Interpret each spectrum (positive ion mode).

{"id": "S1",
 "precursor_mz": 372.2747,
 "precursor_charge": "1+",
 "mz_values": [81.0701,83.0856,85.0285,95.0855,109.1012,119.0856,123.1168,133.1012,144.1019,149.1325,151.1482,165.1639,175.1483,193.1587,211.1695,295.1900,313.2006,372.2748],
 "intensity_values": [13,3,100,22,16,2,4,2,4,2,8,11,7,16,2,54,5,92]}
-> [M+H]+ of CAR 13:1;O, C20H37NO5 (rule-based lipid annotation). tR 390 s.

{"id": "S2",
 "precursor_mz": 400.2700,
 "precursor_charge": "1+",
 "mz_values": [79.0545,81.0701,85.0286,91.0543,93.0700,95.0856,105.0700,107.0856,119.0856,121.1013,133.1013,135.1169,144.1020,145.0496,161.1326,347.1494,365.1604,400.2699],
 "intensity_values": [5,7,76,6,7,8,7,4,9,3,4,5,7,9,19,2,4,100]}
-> Lipid: CAR 14:2;O2 (C21H37NO6, [M+H]+). tR 333 s.

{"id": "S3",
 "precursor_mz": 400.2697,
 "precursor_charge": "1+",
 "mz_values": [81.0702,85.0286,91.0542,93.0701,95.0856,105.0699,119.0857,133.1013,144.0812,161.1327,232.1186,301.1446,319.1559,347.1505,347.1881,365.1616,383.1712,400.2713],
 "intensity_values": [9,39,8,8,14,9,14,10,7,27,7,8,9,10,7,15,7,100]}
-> acylcarnitine; CAR 14:2;O2; C21H37NO6; [M+H]+. tR 347 s.

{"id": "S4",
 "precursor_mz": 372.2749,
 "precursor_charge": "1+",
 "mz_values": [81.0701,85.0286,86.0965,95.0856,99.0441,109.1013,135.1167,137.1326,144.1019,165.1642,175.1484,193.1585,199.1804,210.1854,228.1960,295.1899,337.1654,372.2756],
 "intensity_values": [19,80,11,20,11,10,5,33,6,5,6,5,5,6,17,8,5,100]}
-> CAR 13:1;O, C20H37NO5, [M+H]+; acylcarnitine by its class-specific fragments. tR 372 s.

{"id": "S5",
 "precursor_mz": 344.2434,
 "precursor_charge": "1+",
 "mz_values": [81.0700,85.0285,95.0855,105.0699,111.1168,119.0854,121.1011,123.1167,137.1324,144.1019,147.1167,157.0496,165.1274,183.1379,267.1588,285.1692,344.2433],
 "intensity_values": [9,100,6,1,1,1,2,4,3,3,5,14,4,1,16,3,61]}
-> Fragments are those of a acylcarnitine. Mass fits CAR 11:1;O, C18H33NO5, as [M+H]+. tR 301 s.

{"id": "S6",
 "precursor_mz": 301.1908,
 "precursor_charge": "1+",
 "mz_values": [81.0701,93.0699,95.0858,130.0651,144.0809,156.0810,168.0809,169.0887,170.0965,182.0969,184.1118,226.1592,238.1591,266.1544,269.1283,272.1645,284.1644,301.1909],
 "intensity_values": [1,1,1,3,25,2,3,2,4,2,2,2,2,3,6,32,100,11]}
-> The ion is C18H25N2O2+. tR 340 s.

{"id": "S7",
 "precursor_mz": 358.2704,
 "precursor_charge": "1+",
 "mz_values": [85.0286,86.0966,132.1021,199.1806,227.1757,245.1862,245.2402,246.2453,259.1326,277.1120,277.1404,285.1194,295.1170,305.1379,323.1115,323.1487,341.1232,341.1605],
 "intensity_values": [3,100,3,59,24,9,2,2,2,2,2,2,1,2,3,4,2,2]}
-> C18H36N3O4+; most likely C18H35N3O4 as [M+H]+. No structure assigned. tR 309 s.

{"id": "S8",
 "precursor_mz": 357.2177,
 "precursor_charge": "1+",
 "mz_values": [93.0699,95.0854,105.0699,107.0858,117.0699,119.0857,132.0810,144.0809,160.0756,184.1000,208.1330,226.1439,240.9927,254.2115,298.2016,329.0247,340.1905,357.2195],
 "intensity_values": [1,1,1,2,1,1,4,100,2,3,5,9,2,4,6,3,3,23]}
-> C21H29N2O3+; most likely C21H28N2O3 as [M+H]+. No structure assigned. Likely class: Indoles and derivatives. tR 384 s.

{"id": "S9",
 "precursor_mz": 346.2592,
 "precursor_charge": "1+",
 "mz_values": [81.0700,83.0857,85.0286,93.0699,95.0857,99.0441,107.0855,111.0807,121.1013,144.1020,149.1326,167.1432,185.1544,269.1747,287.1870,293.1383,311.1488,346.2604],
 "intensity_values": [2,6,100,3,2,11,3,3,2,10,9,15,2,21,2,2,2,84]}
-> Lipid: CAR 11:0;O (C18H35NO5, [M+H]+). Only the carbons, unsaturation and extra oxygens of the chain are known. tR 333 s.

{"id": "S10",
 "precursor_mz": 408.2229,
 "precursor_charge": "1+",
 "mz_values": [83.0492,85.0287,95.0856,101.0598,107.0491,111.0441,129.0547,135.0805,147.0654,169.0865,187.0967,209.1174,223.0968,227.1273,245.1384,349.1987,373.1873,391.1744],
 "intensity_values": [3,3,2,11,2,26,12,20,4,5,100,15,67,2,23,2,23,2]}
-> C18H34NO9+; most likely C18H30O9 as [M+NH4]+. No structure assigned. Likely class: Carboxylic acids and derivatives. tR 405 s.
Structure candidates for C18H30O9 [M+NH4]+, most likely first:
  CC(COC(=O)CCCCC(=O)O)OCC(C)OC(=O)CCCCC(=O)O 19%
  CC(COCC(C)OC(=O)CCCCC(=O)O)OC(=O)CCCCC(=O)O (in silico) 8%
  not listed 73%

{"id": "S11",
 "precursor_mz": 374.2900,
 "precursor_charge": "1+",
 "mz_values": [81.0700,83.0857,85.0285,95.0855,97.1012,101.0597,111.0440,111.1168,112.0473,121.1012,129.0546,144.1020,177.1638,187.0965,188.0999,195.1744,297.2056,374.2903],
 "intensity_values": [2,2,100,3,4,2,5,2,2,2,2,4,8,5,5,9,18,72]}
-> acylcarnitine; CAR 13:0;O; C20H39NO5; [M+H]+. tR 403 s.

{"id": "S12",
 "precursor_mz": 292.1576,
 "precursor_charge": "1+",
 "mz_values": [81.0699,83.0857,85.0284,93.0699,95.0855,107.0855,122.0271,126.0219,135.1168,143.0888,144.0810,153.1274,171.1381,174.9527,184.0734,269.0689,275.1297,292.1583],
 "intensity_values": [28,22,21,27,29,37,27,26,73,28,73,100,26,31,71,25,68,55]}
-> Best formula C13H25NO4S as [M+H]+; not identified further. tR 387 s.

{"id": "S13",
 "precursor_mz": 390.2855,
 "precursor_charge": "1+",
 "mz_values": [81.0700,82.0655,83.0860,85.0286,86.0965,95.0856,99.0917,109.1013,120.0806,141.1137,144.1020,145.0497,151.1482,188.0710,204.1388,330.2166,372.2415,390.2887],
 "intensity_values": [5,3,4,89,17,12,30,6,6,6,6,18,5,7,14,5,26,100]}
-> [M+H]+ of CAR 13:0;O2, C20H39NO6 (rule-based lipid annotation). tR 323 s.

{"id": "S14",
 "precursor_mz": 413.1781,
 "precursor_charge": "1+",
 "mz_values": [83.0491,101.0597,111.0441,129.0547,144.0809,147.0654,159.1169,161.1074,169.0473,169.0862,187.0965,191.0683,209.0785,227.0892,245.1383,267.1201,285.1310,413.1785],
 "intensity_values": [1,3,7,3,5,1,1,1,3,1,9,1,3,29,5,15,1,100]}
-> C18H30NaO9+; most likely C18H30O9 as [M+Na]+. No structure assigned. tR 404 s.

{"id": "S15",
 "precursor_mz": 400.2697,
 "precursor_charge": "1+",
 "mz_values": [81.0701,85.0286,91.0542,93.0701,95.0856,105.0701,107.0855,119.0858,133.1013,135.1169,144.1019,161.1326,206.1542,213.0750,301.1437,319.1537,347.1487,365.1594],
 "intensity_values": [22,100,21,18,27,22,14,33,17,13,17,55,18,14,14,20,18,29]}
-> acylcarnitine; CAR 14:2;O2; C21H37NO6; [M+H]+. The places of the oxygens and of any double bond are not determined. tR 339 s.

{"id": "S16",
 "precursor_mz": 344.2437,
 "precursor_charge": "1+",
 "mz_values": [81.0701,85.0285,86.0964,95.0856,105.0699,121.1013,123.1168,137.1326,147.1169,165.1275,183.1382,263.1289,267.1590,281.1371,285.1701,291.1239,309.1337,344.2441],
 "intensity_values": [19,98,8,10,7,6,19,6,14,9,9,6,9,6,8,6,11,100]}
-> Lipid: CAR 11:1;O (C18H33NO5, [M+H]+). The places of the oxygens and of any double bond are not determined. tR 312 s.

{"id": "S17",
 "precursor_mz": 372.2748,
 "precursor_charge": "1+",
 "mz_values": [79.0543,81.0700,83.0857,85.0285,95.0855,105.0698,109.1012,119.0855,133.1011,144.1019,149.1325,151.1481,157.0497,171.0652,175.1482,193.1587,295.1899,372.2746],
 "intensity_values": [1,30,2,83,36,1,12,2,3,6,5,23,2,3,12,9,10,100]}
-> CAR 13:1;O, C20H37NO5, [M+H]+; acylcarnitine by its class-specific fragments. The places of the oxygens and of any double bond are not determined. tR 384 s.

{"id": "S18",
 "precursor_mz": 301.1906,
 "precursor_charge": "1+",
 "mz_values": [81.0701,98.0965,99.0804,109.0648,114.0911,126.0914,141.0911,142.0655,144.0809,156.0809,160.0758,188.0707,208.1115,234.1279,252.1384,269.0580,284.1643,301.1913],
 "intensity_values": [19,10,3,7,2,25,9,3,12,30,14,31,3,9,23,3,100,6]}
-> Best ion formula, uncertain: C18H25N2O2+. tR 406 s.

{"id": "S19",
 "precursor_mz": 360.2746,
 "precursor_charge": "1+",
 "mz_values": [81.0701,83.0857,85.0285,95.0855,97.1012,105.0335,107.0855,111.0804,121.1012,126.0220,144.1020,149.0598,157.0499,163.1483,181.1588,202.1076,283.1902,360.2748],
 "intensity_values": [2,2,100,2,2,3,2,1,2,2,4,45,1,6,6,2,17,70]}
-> Lipid: CAR 12:0;O (C19H37NO5, [M+H]+). The places of the oxygens and of any double bond are not determined. tR 388 s.

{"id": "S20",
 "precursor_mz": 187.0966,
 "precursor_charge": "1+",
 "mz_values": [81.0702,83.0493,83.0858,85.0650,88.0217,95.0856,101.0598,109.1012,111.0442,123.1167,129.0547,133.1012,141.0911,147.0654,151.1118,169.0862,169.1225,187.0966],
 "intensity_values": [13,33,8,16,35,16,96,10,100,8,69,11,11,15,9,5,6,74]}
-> The ion is C9H15O4+. tR 370 s.

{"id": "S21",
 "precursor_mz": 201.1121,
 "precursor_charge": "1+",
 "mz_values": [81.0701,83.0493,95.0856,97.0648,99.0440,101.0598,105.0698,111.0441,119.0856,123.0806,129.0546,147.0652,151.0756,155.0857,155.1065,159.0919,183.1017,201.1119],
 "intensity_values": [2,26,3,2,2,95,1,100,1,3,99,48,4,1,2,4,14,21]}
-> The ion is C10H17O4+. tR 394 s.

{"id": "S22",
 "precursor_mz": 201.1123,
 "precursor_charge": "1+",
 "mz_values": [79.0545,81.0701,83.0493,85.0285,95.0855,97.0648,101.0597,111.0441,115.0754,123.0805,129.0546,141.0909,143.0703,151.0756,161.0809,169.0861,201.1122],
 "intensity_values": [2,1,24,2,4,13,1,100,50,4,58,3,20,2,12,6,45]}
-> The ion is C10H17O4+. tR 311 s.

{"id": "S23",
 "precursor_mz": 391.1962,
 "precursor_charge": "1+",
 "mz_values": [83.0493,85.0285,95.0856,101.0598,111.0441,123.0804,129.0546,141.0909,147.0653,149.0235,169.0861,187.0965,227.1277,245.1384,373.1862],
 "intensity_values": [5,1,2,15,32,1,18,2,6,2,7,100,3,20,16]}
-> The ion is C18H31O9+. tR 403 s.

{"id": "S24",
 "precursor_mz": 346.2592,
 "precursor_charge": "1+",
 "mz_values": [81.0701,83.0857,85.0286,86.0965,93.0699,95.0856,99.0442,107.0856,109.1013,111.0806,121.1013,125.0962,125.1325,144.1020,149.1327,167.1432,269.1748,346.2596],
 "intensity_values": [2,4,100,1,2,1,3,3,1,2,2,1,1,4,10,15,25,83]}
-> CAR 11:0;O, C18H35NO5, [M+H]+; acylcarnitine by its class-specific fragments. tR 327 s.

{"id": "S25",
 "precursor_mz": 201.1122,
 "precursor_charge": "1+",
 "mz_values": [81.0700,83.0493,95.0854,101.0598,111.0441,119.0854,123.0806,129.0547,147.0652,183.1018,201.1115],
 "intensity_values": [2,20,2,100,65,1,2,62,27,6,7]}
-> The ion is C10H17O4+. tR 365 s.

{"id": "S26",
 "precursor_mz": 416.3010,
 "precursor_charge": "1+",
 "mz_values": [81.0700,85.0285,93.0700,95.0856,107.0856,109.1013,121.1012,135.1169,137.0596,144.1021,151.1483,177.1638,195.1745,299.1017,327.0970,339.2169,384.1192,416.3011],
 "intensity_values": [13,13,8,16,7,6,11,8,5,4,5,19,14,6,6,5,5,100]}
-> CAR 15:1;O2, C22H41NO6, [M+H]+; acylcarnitine by its class-specific fragments. tR 390 s.

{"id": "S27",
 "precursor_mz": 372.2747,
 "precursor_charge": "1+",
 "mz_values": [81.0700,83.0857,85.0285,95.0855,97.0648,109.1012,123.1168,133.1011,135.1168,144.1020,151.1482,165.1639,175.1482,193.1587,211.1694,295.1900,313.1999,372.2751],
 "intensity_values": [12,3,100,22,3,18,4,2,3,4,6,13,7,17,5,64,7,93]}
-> [M+H]+ of CAR 13:1;O, C20H37NO5 (rule-based lipid annotation). tR 397 s.

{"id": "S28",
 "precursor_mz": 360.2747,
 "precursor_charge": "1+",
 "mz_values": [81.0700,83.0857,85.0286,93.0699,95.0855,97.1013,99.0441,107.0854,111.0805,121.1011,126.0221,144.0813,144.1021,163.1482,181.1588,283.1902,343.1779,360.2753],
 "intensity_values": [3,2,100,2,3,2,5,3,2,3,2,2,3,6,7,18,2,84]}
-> [M+H]+ of CAR 12:0;O, C19H37NO5 (rule-based lipid annotation). tR 374 s.

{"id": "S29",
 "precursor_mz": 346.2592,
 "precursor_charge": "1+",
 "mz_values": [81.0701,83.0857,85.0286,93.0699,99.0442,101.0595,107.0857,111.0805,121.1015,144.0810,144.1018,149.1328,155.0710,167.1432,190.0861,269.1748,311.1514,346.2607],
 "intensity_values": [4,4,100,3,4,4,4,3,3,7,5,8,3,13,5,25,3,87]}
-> acylcarnitine; CAR 11:0;O; C18H35NO5; [M+H]+. tR 339 s.

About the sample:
Source given for the study: environmental samples
Acquired on: Q Exactive
Extract: solid-phase extraction (PPL)
Material: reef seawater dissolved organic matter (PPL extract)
Setting: coral reef, Moorea
Dataset: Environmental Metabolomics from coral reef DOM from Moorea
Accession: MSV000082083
